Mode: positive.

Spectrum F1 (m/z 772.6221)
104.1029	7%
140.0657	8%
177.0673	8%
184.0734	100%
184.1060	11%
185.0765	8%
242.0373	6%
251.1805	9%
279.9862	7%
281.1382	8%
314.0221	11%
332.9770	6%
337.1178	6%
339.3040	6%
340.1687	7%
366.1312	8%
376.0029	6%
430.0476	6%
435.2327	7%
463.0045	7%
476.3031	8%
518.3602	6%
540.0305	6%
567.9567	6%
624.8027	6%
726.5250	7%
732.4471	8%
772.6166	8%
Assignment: Lipid: PC O-36:2 (C44H86NO7P, [M+H]+). Retention time: 7.2 min.
Assigned peaks: 177.0673 = C7H14O3P+; 251.1805 = C19H23+; 339.3040 = C25H39+; 518.3602 = C27H53NO6P+; 772.6166 = C44H87NO7P+ (precursor)

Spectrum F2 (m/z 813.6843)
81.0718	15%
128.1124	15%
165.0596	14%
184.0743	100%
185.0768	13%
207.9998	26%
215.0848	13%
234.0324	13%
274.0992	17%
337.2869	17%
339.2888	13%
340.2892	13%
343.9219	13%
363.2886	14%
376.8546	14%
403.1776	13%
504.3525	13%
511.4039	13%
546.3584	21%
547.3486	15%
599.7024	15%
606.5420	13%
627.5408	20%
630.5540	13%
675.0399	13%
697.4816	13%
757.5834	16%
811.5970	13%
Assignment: SM 42:2;O2, C47H93N2O6P, [M+H]+; sphingomyelin by its class-specific fragments. Retention time: 7.5 min.
Assigned peaks: 207.9998 = C5H7NO6P+; 215.0848 = C17H11+; 339.2888 = C21H39O3+; 363.2886 = C23H39O3+; 511.4039 = C29H56N2O3P+

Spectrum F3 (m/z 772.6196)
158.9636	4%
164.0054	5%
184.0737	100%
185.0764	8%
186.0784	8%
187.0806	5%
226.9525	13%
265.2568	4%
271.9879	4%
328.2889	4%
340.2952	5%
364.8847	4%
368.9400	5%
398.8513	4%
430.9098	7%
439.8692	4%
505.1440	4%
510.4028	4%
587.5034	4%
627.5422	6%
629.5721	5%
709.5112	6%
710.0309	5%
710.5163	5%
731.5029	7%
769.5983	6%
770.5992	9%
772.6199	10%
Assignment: Lipid: PC O-36:2 (C44H86NO7P, [M+H]+). Retention time: 13.3 min.

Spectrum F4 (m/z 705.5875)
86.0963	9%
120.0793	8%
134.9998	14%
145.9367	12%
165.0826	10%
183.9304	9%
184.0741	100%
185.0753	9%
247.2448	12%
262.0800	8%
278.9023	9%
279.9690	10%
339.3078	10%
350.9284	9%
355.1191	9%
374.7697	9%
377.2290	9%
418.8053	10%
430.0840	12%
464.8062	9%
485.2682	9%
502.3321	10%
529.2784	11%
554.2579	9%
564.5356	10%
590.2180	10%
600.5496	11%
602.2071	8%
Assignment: sphingomyelin; SM 34:0;O2; C39H81N2O6P; [M+H]+. Only the total of carbons and double bonds is known. Retention time: 7.0 min.
Assigned peaks: 86.0963 = C5H12N+; 564.5356 = C36H70NO3+; 600.5496 = C36H75NO3P+

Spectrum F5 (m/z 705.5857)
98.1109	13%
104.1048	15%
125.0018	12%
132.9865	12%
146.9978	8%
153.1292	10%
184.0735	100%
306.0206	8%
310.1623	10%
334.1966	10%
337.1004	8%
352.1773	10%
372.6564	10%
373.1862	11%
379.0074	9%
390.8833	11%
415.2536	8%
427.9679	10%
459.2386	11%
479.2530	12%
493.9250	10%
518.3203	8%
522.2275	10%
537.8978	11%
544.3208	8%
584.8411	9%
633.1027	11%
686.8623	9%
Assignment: Fragments are those of a sphingomyelin. Mass fits SM 34:0;O2, C39H81N2O6P, as [M+H]+. Retention time: 6.8 min.

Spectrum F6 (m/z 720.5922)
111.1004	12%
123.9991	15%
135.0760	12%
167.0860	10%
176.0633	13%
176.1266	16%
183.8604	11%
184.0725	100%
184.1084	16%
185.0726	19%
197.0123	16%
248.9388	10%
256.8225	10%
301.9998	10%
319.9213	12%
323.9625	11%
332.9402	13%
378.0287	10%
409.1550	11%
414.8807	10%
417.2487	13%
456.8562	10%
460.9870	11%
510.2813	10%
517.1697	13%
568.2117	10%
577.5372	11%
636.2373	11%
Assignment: Level 3: PC O-32:0 | C40H82NO7P | [M+H]+. Retention time: 7.6 min.
Assigned peaks: 167.0860 = C13H11+; 184.1084 = C6H19NO3P+

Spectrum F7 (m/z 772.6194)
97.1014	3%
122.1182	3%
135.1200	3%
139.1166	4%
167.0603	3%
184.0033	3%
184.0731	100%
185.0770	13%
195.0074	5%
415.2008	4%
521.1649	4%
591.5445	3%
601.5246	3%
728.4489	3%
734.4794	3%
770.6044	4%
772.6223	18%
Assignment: Lipid: PC O-36:2 (C44H86NO7P, [M+H]+). Retention time: 9.1 min.

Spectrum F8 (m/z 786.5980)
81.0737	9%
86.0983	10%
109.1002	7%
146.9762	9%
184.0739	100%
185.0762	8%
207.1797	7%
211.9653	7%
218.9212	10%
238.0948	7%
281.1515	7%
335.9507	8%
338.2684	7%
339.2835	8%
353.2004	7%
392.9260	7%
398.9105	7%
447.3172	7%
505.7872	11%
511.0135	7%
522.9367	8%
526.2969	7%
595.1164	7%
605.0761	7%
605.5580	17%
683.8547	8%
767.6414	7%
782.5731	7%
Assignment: phosphatidylcholine; PC 36:2; C44H84NO8P; [M+H]+. Retention time: 7.2 min.
Assigned peaks: 109.1002 = C8H13+; 281.1515 = C12H26O5P+; 338.2684 = C20H36NO3+

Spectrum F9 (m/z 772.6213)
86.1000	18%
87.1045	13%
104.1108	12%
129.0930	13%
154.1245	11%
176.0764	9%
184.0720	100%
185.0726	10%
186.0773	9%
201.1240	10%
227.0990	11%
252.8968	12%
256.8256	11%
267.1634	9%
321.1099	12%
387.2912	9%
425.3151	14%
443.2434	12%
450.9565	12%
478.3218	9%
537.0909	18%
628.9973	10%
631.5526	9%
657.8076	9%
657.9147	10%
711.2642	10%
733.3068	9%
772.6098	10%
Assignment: ether phosphatidylcholine; PC O-36:2; C44H86NO7P; [M+H]+. Retention time: 7.0 min.
Assigned peaks: 387.2912 = C25H39O3+; 425.3151 = C25H46O3P+

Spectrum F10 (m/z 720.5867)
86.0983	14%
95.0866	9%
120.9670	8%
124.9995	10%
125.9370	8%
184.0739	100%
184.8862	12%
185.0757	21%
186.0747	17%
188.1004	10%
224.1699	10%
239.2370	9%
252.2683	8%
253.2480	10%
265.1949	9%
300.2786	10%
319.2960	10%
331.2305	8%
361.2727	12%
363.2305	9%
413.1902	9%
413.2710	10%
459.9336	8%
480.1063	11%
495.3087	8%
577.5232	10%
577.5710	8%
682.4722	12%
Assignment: Lipid: PC O-32:0 (C40H82NO7P, [M+H]+). Sum composition; the individual chains are not resolved. Retention time: 9.7 min.
Assigned peaks: 95.0866 = C7H11+; 124.9995 = C2H6O4P+; 186.0747 = C8H12NO4+; 239.2370 = C16H31O+; 252.2683 = C17H34N+; 265.1949 = C20H25+; 361.2727 = C23H37O3+

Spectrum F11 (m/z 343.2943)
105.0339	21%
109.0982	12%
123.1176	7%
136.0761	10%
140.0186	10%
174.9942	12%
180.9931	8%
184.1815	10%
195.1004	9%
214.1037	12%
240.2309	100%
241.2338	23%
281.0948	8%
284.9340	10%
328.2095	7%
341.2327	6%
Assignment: Ion formula C19H39N2O3+; adduct and structure open. Class: Carboxylic acids and derivatives. Retention time: 5.5 min.
Assigned peaks: 105.0339 = C7H5O+; 123.1176 = C9H15+; 136.0761 = C8H10NO+; 240.2309 = C15H30NO+

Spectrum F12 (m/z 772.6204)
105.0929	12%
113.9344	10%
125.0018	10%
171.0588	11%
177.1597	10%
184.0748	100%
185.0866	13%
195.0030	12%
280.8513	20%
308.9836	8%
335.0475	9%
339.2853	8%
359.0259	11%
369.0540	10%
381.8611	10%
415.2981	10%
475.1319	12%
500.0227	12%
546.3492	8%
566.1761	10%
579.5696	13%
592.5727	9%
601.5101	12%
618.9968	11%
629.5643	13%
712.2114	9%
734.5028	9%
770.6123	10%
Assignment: [M+H]+ of PC O-36:2, C44H86NO7P (rule-based lipid annotation). Retention time: 7.4 min.
Assigned peaks: 579.5696 = C38H75O3+; 629.5643 = C38H78O4P+

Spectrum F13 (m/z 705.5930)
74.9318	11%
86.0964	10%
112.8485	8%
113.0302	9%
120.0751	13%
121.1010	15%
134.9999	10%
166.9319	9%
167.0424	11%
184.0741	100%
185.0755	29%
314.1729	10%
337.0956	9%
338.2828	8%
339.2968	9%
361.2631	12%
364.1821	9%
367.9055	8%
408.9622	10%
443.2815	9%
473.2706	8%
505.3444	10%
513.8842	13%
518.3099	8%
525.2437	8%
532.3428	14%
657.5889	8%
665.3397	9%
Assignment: Lipid: SM 34:0;O2 (C39H81N2O6P, [M+H]+). Only the total of carbons and double bonds is known. Retention time: 7.0 min.
Assigned peaks: 86.0964 = C5H12N+; 121.1010 = C9H13+

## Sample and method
Source: Homo sapiens
Acquired on: maXis
Preparation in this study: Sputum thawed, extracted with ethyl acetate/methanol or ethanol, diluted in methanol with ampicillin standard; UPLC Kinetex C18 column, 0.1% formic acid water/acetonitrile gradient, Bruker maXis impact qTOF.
Run details: method: C18 reversed-phase, positive ESI, maXis qTOF; material: sputum
Dataset: Cross Sectional CF Sputum Samples
